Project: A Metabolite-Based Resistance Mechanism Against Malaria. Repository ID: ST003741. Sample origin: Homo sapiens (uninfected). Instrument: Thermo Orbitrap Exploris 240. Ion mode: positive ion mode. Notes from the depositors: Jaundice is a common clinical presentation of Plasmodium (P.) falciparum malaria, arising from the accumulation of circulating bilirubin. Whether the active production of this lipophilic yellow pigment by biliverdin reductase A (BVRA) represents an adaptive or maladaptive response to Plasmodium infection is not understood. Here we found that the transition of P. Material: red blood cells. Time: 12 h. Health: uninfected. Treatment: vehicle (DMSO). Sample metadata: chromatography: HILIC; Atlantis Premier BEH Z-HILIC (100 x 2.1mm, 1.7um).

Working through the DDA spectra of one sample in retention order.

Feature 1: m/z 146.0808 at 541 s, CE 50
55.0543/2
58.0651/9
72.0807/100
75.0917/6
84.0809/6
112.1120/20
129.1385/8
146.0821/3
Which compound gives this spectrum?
Likely formula C6H11NO3 ([M+H]+, ion C6H12NO3+).
Peak assignments: m/z 58.0651 C3H8N+ (C3H4O3 lost); m/z 72.0807 C4H10N+ (C2H2O3 lost); m/z 84.0809 C5H10N+ (CH2O3 lost); m/z 146.0821 C6H12NO3+ precursor

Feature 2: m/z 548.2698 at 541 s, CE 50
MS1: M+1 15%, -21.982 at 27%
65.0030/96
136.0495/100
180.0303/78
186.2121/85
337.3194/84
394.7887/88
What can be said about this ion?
No annotation.

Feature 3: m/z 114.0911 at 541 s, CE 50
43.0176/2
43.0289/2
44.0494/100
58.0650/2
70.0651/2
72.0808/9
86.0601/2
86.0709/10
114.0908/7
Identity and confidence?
Ion formula C6H12NO+; adduct and structure open.
Peak assignments: m/z 44.0494 C2H6N+ (C4H6O lost); m/z 72.0808 C4H10N+ (C2H2O lost); m/z 114.0908 C6H12NO+ precursor

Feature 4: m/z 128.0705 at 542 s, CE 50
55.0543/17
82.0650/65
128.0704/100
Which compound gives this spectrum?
Ion formula C6H10NO2+; adduct and structure open.
Chance of each structure: O=C(O)C1=NCCCC1 as [M+H]+ (0.31); Isoguvacine, O=C(O)C1=CCNCC1 as [M+H]+ (0.07); O=C(O)C1CCC(O)CN1 as [M+H-H2O]+ (0.04); 4-Methylene-proline, C=C1CNC(C(=O)O)C1 as [M+H]+ (0.04); not listed (0.54)
Peak assignments: m/z 55.0543 C4H7+ (C2H3NO2 lost); m/z 82.0650 C5H8N+ (CH2O2 lost); m/z 128.0704 C6H10NO2+ precursor

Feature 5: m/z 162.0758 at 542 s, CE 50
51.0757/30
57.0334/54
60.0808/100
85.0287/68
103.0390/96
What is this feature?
Ion formula C6H12NO4+; adduct and structure open.
Peak assignments: m/z 57.0334 C3H5O+ (C3H7NO3 lost); m/z 60.0808 C3H10N+ (C3H2O4 lost); m/z 85.0287 C4H5O2+ (C2H7NO2 lost); m/z 103.0390 C4H7O3+ (C2H5NO lost)

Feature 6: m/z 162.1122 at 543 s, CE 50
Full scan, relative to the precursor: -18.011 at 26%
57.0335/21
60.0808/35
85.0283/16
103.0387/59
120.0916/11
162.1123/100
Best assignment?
Ion formula C7H16NO3+; adduct and structure open.
Peak assignments: m/z 57.0335 C3H5O+ (C4H11NO2 lost); m/z 60.0808 C3H10N+ (C4H6O3 lost); m/z 85.0283 C4H5O2+ (C3H11NO lost); m/z 103.0387 C4H7O3+ (C3H9N lost); m/z 162.1123 C7H16NO3+ precursor

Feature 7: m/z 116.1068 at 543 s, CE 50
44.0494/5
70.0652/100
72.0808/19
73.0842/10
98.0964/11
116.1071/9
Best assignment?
Ion formula C6H14NO+; adduct and structure open.
Peak assignments: m/z 44.0494 C2H6N+ (C4H8O lost); m/z 70.0652 C4H8N+ (C2H6O lost); m/z 72.0808 C4H10N+ (C2H4O lost); m/z 98.0964 C6H12N+ (H2O lost); m/z 116.1071 C6H14NO+ precursor

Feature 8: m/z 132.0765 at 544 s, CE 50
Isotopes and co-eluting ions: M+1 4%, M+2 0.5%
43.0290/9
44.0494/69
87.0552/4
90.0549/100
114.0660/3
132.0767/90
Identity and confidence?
Creatine, C4H9N3O2, [M+H]+, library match (level 2). SMILES CN(CC(=O)O)C(=N)N. Compound class: Organic acids and derivatives > Carboxylic acids and derivatives.
Peak assignments: m/z 44.0494 C2H6N+ (C2H4N2O2 lost); m/z 87.0552 C3H7N2O+ (CH3NO lost); m/z 90.0549 C3H8NO2+ (CH2N2 lost); m/z 114.0660 C4H8N3O+ (H2O lost); m/z 132.0767 C4H10N3O2+ precursor
